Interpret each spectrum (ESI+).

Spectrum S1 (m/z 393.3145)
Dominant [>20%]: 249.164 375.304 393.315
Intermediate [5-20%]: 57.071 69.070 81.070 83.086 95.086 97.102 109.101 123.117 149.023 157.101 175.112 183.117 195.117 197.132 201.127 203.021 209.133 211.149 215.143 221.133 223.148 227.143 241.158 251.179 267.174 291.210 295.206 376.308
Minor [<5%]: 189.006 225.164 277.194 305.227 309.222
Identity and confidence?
Ion formula C28H41O+; adduct and structure open. tR 23.5 min.
Assigned peaks: 57.071 C4H9+; 69.070 C5H9+; 81.070 C6H9+; 83.086 C6H11+; 95.086 C7H11+; 97.102 C7H13+; 109.101 C8H13+; 123.117 C9H15+; 157.101 C12H13+; 175.112 C12H15O+; 183.117 C14H15+; 195.117 C15H15+; 197.132 C15H17+; 201.127 C14H17O+; 209.133 C16H17+; 211.149 C16H19+; 215.143 C15H19O+; 221.133 C17H17+; 223.148 C17H19+; 225.164 C17H21+; 227.143 C16H19O+; 241.158 C17H21O+; 249.164 C19H21+; 251.179 C19H23+; 267.174 C19H23O+; 291.210 C22H27+; 295.206 C21H27O+ loss of C7H14; 305.227 C23H29+ loss of C5H12O; 309.222 C22H29O+ loss of C6H12; 375.304 C28H39+ loss of H2O; 393.315 C28H41O+ precursor

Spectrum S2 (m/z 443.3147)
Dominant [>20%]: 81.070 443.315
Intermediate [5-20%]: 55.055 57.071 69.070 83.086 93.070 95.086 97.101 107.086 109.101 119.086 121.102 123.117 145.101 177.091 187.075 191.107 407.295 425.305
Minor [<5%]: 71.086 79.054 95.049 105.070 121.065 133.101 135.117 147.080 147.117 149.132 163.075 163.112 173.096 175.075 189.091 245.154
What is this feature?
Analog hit: Ergosterol peroxide | CC(C)C(C)C=CC(C)C1CCC2C1(C)CCC1C23C=CC2(CC(O)CCC12C)OO3 | [M+H]+ | delta +13.9793 | +O -H2. That gives C28H42O4 ([M+H]+). Suggests CH2 oxidized to a carbonyl. The scaffold is a hypothesis. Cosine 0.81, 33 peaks. tR 23.5 min.
Assigned peaks: 55.055 C4H7+; 57.071 C4H9+; 69.070 C5H9+; 79.054 C6H7+; 81.070 C6H9+; 83.086 C6H11+; 93.070 C7H9+; 95.049 C6H7O+; 95.086 C7H11+; 97.101 C7H13+; 105.070 C8H9+; 107.086 C8H11+; 109.101 C8H13+; 119.086 C9H11+; 121.065 C8H9O+; 121.102 C9H13+; 123.117 C9H15+; 133.101 C10H13+; 135.117 C10H15+; 145.101 C11H13+; 147.080 C10H11O+; 147.117 C11H15+; 149.132 C11H17+; 163.075 C10H11O2+; 163.112 C11H15O+; 173.096 C12H13O+; 175.075 C11H11O2+; 187.075 C12H11O2+; 189.091 C12H13O2+; 191.107 C12H15O2+; 407.295 C28H39O2+ loss of 2 H2O; 425.305 C28H41O3+ loss of H2O; 443.315 C28H43O4+ precursor

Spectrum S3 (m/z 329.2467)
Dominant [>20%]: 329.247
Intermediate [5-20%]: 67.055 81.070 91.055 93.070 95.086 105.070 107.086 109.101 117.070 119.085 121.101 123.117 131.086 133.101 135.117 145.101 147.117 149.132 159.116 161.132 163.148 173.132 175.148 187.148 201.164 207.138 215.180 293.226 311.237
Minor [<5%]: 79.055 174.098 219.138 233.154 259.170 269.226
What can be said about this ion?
Ion formula C22H33O2+; adduct and structure open. Class: Fatty Acyls. tR 23.5 min.
Assigned peaks: 67.055 C5H7+; 79.055 C6H7+; 81.070 C6H9+; 91.055 C7H7+; 93.070 C7H9+; 95.086 C7H11+; 105.070 C8H9+; 107.086 C8H11+; 109.101 C8H13+; 117.070 C9H9+; 119.085 C9H11+; 121.101 C9H13+; 123.117 C9H15+; 131.086 C10H11+; 133.101 C10H13+; 135.117 C10H15+; 145.101 C11H13+; 147.117 C11H15+; 149.132 C11H17+; 159.116 C12H15+; 161.132 C12H17+; 163.148 C12H19+; 173.132 C13H17+; 175.148 C13H19+; 187.148 C14H19+; 201.164 C15H21+; 207.138 C13H19O2+; 215.180 C16H23+; 219.138 C14H19O2+; 233.154 C15H21O2+ loss of C7H12; 259.170 C17H23O2+ loss of C5H10; 269.226 C20H29+ loss of C2H4O2; 311.237 C22H31O+ loss of H2O; 329.247 C22H33O2+ precursor

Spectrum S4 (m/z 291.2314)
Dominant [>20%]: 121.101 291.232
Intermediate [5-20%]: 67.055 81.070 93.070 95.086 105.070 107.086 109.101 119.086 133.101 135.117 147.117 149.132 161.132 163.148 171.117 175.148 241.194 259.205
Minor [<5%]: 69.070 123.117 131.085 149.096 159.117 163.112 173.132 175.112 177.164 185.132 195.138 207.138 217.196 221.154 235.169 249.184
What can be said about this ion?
Ion formula C19H31O2+; adduct and structure open. tR 23.5 min.
Assigned peaks: 67.055 C5H7+; 69.070 C5H9+; 81.070 C6H9+; 93.070 C7H9+; 95.086 C7H11+; 105.070 C8H9+; 107.086 C8H11+; 109.101 C8H13+; 119.086 C9H11+; 121.101 C9H13+; 123.117 C9H15+; 131.085 C10H11+; 133.101 C10H13+; 135.117 C10H15+; 147.117 C11H15+; 149.096 C10H13O+; 149.132 C11H17+; 159.117 C12H15+; 161.132 C12H17+; 163.112 C11H15O+; 163.148 C12H19+; 173.132 C13H17+; 175.112 C12H15O+; 175.148 C13H19+; 177.164 C13H21+; 195.138 C12H19O2+ loss of C7H12; 207.138 C13H19O2+ loss of C6H12; 217.196 C16H25+ loss of C3H6O2; 221.154 C14H21O2+ loss of C5H10; 235.169 C15H23O2+ loss of C4H8; 259.205 C18H27O+ loss of CH4O; 291.232 C19H31O2+ precursor

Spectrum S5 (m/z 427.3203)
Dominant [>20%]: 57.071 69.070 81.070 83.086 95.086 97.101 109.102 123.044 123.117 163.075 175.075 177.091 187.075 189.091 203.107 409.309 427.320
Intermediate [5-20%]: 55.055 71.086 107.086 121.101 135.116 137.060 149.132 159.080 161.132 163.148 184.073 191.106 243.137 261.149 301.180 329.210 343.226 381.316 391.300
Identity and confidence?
Ion formula C28H43O3+; adduct and structure open. tR 23.5 min.
Assigned peaks: 55.055 C4H7+; 57.071 C4H9+; 69.070 C5H9+; 71.086 C5H11+; 81.070 C6H9+; 83.086 C6H11+; 95.086 C7H11+; 97.101 C7H13+; 107.086 C8H11+; 109.102 C8H13+; 121.101 C9H13+; 123.044 C7H7O2+; 123.117 C9H15+; 135.116 C10H15+; 137.060 C8H9O2+; 149.132 C11H17+; 159.080 C11H11O+; 161.132 C12H17+; 163.075 C10H11O2+; 163.148 C12H19+; 175.075 C11H11O2+; 177.091 C11H13O2+; 187.075 C12H11O2+; 189.091 C12H13O2+; 191.106 C12H15O2+; 203.107 C13H15O2+; 261.149 C16H21O3+; 301.180 C19H25O3+; 343.226 C22H31O3+ loss of C6H12; 381.316 C27H41O+ loss of CH2O2; 391.300 C28H39O+ loss of 2 H2O; 427.320 C28H43O3+ precursor

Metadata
Species: Pavona decussata
Mass spectrometer: ThermoTM Q-ExactiveTM mass spectrometer
Preparation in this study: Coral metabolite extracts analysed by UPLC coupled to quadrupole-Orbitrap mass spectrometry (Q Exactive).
Sample metadata: material: coral
Study: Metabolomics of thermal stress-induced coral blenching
